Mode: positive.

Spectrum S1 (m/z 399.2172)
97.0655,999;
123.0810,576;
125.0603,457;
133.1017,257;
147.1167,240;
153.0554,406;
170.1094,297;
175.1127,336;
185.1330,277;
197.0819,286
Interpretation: The ion is C24H31O5+. Retention 293 s.
Peak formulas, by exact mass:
97.0655 C6H9O+
123.0810 C8H11O+
125.0603 C7H9O2+
133.1017 C10H13+
147.1167 C11H15+
153.0554 C8H9O3+
170.1094 C13H14+•
175.1127 C12H15O+
185.1330 C14H17+

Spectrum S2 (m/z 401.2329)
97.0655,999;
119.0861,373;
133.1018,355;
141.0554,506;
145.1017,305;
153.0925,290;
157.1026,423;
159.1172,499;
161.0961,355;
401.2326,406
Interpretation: Likely formula C24H32O5 ([M+H]+, ion C24H33O5+). Retention 305 s.
Structure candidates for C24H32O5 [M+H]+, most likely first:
Deoxyverrucosidin, COc1c(C)c(C(C)=CC(C)=CC(C)=CC2(C)OC(C)C3(C)OC23)oc(=O)c1C: 40%
something else: 60%
Peak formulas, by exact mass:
97.0655 C6H9O+
119.0861 C9H11+
133.1018 C10H13+
141.0554 C7H9O3+
145.1017 C11H13+
153.0925 C9H13O2+
157.1026 C12H13+
159.1172 C12H15+
161.0961 C11H13O+
401.2326 C24H33O5+ precursor

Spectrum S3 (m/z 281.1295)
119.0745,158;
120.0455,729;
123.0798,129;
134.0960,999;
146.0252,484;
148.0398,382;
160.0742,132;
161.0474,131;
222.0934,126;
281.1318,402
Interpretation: Formula C17H16N2O2, ion [M+H]+. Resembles cyclopeptine (C1(Cc2ccccc2)C(=O)Nc2ccccc2C(=O)N1C) but not peak for peak; possibly an isomer. Compound class: Benzodiazepines. Retention 219 s.
Peak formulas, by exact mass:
119.0745 C8H9N+•
120.0455 C7H6NO+
134.0960 C9H12N+
148.0398 C8H6NO2+
161.0474 C9H7NO2+•
222.0934 C15H12NO+
281.1318 C17H17N2O2+ precursor

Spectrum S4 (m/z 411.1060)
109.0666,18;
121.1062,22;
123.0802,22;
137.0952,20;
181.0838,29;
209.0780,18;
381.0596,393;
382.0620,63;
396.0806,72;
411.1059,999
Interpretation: Likely formula C20H20O8 ([M+Na]+, ion C20H20NaO8+). Retention 253 s.
Peak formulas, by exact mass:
123.0802 C8H11O+
181.0838 C8H14NaO3+
381.0596 C18H14NaO8+
396.0806 C19H17NaO8+•
411.1059 C20H20NaO8+ precursor

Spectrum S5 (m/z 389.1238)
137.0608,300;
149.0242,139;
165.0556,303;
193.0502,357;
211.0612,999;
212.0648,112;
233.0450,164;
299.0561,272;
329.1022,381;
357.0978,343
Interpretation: Level 3: C20H20O8 | [M+H]+ | 3-O-methylfunicone or isomer | CC=Cc1occ(C(=O)c2c(OC)cc(OC)cc2C(=O)OC)c(=O)c1OC. Belongs to Organic oxygen compounds > Organooxygen compounds. Retention 253 s.
Peak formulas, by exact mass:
165.0556 C9H9O3+
193.0502 C10H9O4+
211.0612 C10H11O5+
233.0450 C12H9O5+
299.0561 C16H11O6+
329.1022 C18H17O6+
357.0978 C19H17O7+

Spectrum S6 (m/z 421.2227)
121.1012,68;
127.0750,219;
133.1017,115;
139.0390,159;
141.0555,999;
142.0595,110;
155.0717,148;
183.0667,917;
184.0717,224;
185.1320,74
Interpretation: Likely formula C23H32O7 ([M+H]+, ion C23H33O7+). Class: Pyrans. Retention 206 s.
Structure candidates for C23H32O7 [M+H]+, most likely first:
Norpenicyrone, COc1cc(=O)oc(C(C)(O)C=C(C)C(O)C(C)=CC2(C)OC(C)C3(C)OC23)c1C: 6%
COc1cc(=O)oc(C(C)(O)C(O)C(C)=CC(C)=CC2(C)OC(C)C3(C)OC23)c1C: 5%
something else: 89%
Peak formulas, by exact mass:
121.1012 C9H13+
127.0750 C7H11O2+
133.1017 C10H13+
139.0390 C7H7O3+
141.0555 C7H9O3+
155.0717 C8H11O3+
183.0667 C9H11O4+

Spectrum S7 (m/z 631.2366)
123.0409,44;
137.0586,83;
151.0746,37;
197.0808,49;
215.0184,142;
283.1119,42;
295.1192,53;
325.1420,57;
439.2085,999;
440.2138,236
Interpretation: Likely formula C30H40O13 ([M+Na]+, ion C30H40NaO13+). Retention 221 s.
Peak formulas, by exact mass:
295.1192 C15H19O6+
325.1420 C18H22NaO4+
439.2085 C24H32NaO6+

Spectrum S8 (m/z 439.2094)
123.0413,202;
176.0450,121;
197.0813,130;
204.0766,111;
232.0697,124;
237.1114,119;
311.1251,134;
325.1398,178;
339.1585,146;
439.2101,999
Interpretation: The ion is C24H32NaO6+. Another ion of the same compound would help confirm this. Retention 293 s.
Peak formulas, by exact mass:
176.0450 C8H9NaO3+•
204.0766 C10H13NaO3+•
311.1251 C17H20NaO4+
439.2101 C24H32NaO6+ precursor

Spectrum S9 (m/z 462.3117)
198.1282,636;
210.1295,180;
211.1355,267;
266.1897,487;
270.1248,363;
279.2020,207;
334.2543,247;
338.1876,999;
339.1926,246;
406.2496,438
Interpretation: Neutral formula C29H39N3O2 ([M+H]+); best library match echinulin, SMILES C=CC(C)(C)c1[nH]c2c(CC=C(C)C)cc(CC=C(C)C)cc2c1CC1NC(=O)C(C)NC1=O. Class: Carboxylic acids and derivatives. Retention 317 s.
Peak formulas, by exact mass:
198.1282 C14H16N+
210.1295 C15H16N+
211.1355 C15H17N+•
266.1897 C19H24N+
270.1248 C15H16N3O2+
334.2543 C24H32N+
338.1876 C20H24N3O2+
406.2496 C25H32N3O2+

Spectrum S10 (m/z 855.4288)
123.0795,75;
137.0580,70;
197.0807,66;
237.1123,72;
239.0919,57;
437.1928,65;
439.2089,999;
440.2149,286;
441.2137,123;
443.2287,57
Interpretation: The ion is C48H64NaO12+. Another ion of the same compound would help confirm this. Retention 294 s.
Peak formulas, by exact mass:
123.0795 C6H12NaO+
239.0919 C12H15O5+

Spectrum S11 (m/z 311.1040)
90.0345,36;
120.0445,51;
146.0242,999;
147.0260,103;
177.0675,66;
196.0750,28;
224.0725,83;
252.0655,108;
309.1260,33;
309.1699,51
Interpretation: [M+H]+ of C17H14N2O4. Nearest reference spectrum Cyclopenol, c1cccc2c1C(=O)N(C)C1(OC1c1cccc(O)c1)C(=O)N2; the fit is partial, so an isomer is as likely. (Organoheterocyclic compounds / Benzodiazepines). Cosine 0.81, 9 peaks. Retention 189 s.
Peak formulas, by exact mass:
120.0445 C7H6NO+
177.0675 C9H9N2O2+
224.0725 C14H10NO2+
252.0655 C15H10NO3+

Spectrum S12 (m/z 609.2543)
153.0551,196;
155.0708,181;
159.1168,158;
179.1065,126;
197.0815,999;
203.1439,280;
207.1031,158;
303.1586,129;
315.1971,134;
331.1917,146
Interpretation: Likely formula C30H40O13 ([M+H]+, ion C30H41O13+). Another ion of the same compound would help confirm this. Retention 221 s.
Peak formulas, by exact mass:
153.0551 C8H9O3+
155.0708 C8H11O3+
159.1168 C12H15+
179.1065 C11H15O2+
203.1439 C14H19O+
207.1031 C12H15O3+
303.1586 C18H23O4+
315.1971 C20H27O3+
331.1917 C20H27O4+

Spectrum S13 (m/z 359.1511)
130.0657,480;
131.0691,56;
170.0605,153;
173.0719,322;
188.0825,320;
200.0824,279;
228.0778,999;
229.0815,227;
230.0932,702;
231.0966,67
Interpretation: Likely formula C21H18N4O2 ([M+H]+, ion C21H19N4O2+). Class: Diazanaphthalenes. Retention 230 s.
Structure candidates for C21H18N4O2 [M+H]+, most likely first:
Fumiquinazoline F, CC1N=C(O)C(Cc2c[nH]c3ccccc23)n2c1nc1ccccc1c2=O: 30%
CC1C(=O)NC(Cc2c[nH]c3ccccc23)c2nc3ccccc3c(=O)n21: 5%
CC1NC(=O)C(Cn2ccc3ccccc32)n2c1nc1ccccc1c2=O: 4%
CN1Cc2nc3ccccc3c(=O)n2C(Cc2c[nH]c3ccccc23)C1=O (in silico): 3%
something else: 58%
Peak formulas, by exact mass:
130.0657 C9H8N+
170.0605 C11H8NO+
173.0719 C10H9N2O+
188.0825 C10H10N3O+
200.0824 C11H10N3O+
228.0778 C12H10N3O2+
230.0932 C12H12N3O2+

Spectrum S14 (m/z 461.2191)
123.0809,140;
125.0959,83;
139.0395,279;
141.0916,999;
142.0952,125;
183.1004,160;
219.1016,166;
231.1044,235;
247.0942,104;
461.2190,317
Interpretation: Likely formula C25H32O8 ([M+H]+, ion C25H33O8+). Retention 270 s.
Structure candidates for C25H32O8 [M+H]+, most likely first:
aurovertin b, CCC1OC2(C)C(O)C(C=CC=CC=Cc3oc(=O)cc(OC)c3C)OC1(C)C2OC(C)=O: 43%
CCC1OC2OC3C(O)C(C=CC=CC=Cc4oc(=O)cc(OC)c4C)OC3C2(C)C1(C)O: 11%
something else: 46%
Peak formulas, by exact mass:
123.0809 C8H11O+
125.0959 C8H13O+
139.0395 C7H7O3+
141.0916 C8H13O2+
219.1016 C13H15O3+
461.2190 C25H33O8+ precursor

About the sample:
Mass spectrometer: impact HD
Preparation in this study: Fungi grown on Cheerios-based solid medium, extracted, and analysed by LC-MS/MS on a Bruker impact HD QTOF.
Medium: Cheerios-based medium
Run type: medium control
Material: fungal culture extract
Data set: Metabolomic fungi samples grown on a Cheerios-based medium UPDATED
Keywords: Metabolomic, fungi, Microbes, Cheerios
